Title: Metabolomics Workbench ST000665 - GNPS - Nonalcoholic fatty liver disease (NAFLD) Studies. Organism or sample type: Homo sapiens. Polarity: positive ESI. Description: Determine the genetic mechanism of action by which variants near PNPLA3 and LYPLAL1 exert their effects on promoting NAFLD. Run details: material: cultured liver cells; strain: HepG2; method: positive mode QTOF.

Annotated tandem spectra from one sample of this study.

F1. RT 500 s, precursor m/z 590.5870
59.062 | 1; 224.238 | 2 [C15H30N+]; 236.237 | 23 [C16H30N+]; 238.251 | 3; 250.252 | 28 [C17H32N+]; 254.248 | 3 [C16H32NO+]; 264.271 | 2; 268.264 | 5 [C17H34NO+]; 340.361 | 1; 552.622 | 1; 560.579 | 2 [C38H74NO+ (CH2O lost)]; 572.574 | 10 [C39H74NO+ (H2O lost)]; 590.584 | 100 [precursor]
Interpretation: Ion formula C39H76NO2+; adduct and structure open. Likely class: Sphingolipids. Confidence 0.99.

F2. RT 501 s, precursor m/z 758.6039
184.073 | 100 [C5H15NO4P+]; 311.258 | 25 [C19H35O3+]; 322.345 | 5; 335.329 | 6; 339.288 | 96 [C21H39O3+]; 420.324 | 47 [C22H47NO4P+]; 448.353 | 17 [C24H51NO4P+]; 462.295 | 5; 494.353 | 4; 617.582 | 47; 740.604 | 5
Interpretation: Ion formula C43H85NO7P+; adduct and structure open. Likely class: Glycerophospholipids. Confidence 0.99.

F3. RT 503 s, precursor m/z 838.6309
184.074 | 4; 264.269 | 3; 292.299 | 8 [C20H38N+]; 411.382 | 10 [C26H51O3+]; 640.636 | 6; 654.614 | 6; 655.617 | 39 [C41H84O3P+ (C7H5NO5 lost)]; 658.648 | 23 [C44H84NO2+ (C4H5O6P lost)]; 676.657 | 3; 697.612 | 100 [C46H81O4+ (C2H8NO4P lost)]; 778.601 | 9; 779.610 | 80; 820.701 | 49
Interpretation: [M+H]+ of PE 43:4, C48H88NO8P (rule-based lipid annotation). Sum composition; the individual chains are not resolved.

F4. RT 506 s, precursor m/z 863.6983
217.019 | 2; 264.271 | 1; 632.640 | 1; 667.417 | 1; 669.542 | 21; 678.650 | 1 [C45H85NNaO+ (C4H12NO5P lost)]; 680.626 | 12; 804.621 | 21 [C46H88NNaO6P+ (C3H9N lost)]; 805.672 | 1; 828.512 | 1; 860.909 | 1; 863.697 | 100 [precursor]
Interpretation: Likely formula C49H97N2O6P ([M+Na]+, ion C49H97N2NaO6P+). Likely class: Sphingolipids. Confidence 0.95.

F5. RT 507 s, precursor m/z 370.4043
58.068 | 1; 184.206 | 1; 268.304 | 1; 282.316 | 16 [C19H40N+ (C5H12O lost)]; 283.328 | 3; 284.333 | 2 [C19H42N+ (C5H10O lost)]; 300.326 | 10 [C19H42NO+ (C5H10 lost)]; 326.377 | 1 [C22H48N+ (C2H4O lost)]; 370.404 | 100 [precursor]
Interpretation: Ion formula C24H52NO+; adduct and structure open. Confidence 0.99.

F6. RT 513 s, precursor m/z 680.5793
59.063 | 38; 339.289 | 11 [C21H39O3+]; 342.310 | 10; 367.318 | 12; 381.301 | 100 [C23H41O4+]; 409.331 | 44 [C25H45O4+]; 575.505 | 31 [C37H67O4+ (C4H11NO2 lost)]; 603.536 | 25 [C39H71O4+ (C2H7NO2 lost)]; 631.563 | 17; 645.571 | 35 [C41H75NO4+•]; 662.644 | 13; 663.453 | 22; 663.579 | 20 [C41H77NO5+•]; 680.580 | 53 [precursor]
Interpretation: Ion formula C41H78NO6+; adduct and structure open. Likely class: Glycerolipids. Confidence 0.97.

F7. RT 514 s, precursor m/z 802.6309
184.074 | 24 [C5H15NO4P+]; 661.612 | 100 [C43H81O4+ (C2H8NO4P lost)]
Interpretation: Ion formula C45H89NO8P+; adduct and structure open. Likely class: Glycerophospholipids. Confidence 0.99.

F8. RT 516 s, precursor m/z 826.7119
184.073 | 8; 195.036 | 3; 264.268 | 9 [C18H34N+]; 278.284 | 12 [C19H36N+]; 292.299 | 6 [C20H38N+]; 616.634 | 2; 628.637 | 15 [C43H82NO+ (C6H14O7 lost)]; 630.648 | 2; 646.648 | 49 [C43H84NO2+ (C6H12O6 lost)]; 664.654 | 5; 685.605 | 14; 808.699 | 100 [C49H94NO7+ (H2O lost)]
Interpretation: Likely formula C49H95NO8 ([M+H]+, ion C49H96NO8+). Likely class: Sphingolipids. Confidence 0.98.

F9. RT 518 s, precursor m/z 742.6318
339.290 | 11 [C21H39O3+]; 341.304 | 4 [C21H41O3+]; 365.304 | 4 [C23H41O3+]; 367.322 | 7 [C23H43O3+]; 391.320 | 11 [C25H43O3+]; 415.320 | 3 [C27H43O3+]; 419.352 | 5 [C27H47O3+]; 443.351 | 7 [C29H47O3+]; 548.536 | 4; 601.518 | 17 [C39H69O4+ (C8H15NO lost)]; 660.566 | 10 [C42H76O5+•]; 707.598 | 24 [C47H79O4+ (H2O + NH3 lost)]; 725.607 | 54 [C47H81O5+ (NH3 lost)]; 742.628 | 100 [precursor]
Interpretation: DG 44:6, C47H80O5, [M+NH4]+; diacylglycerol by its class-specific fragments. Sum composition; the individual chains are not resolved.

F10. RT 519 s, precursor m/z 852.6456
184.074 | 3; 425.399 | 12 [C27H53O3+]; 711.627 | 100 [C47H83O4+ (C2H8NO4P lost)]; 793.625 | 3; 852.648 | 74 [precursor]
Interpretation: Fragments are those of a phosphatidylethanolamine. Mass fits PE 44:4, C49H90NO8P, as [M+H]+. Only the total of carbons and double bonds is known.

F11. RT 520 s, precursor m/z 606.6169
266.284 | 23 [C18H36N+]; 284.297 | 4 [C18H38NO+]; 340.358 | 9 [C22H46NO+]; 588.605 | 30 [C40H78NO+ (H2O lost)]; 604.687 | 1; 606.617 | 100 [precursor]
Interpretation: Ion formula C40H80NO2+; adduct and structure open. Likely class: Sphingolipids. Confidence 1.00.

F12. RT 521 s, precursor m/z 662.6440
264.269 | 8 [C18H34N+]; 266.285 | 6 [C18H36N+]; 278.285 | 49 [C19H36N+]; 296.296 | 9 [C19H38NO+]; 614.623 | 4 [C42H80NO+ (CH4O2 lost)]; 626.623 | 17 [C43H80NO+ (2 H2O lost)]; 644.632 | 100 [C43H82NO2+ (H2O lost)]; 662.643 | 25 [precursor]
Interpretation: Ion formula C43H84NO3+; adduct and structure open. Likely class: Sphingolipids. Confidence 1.00.
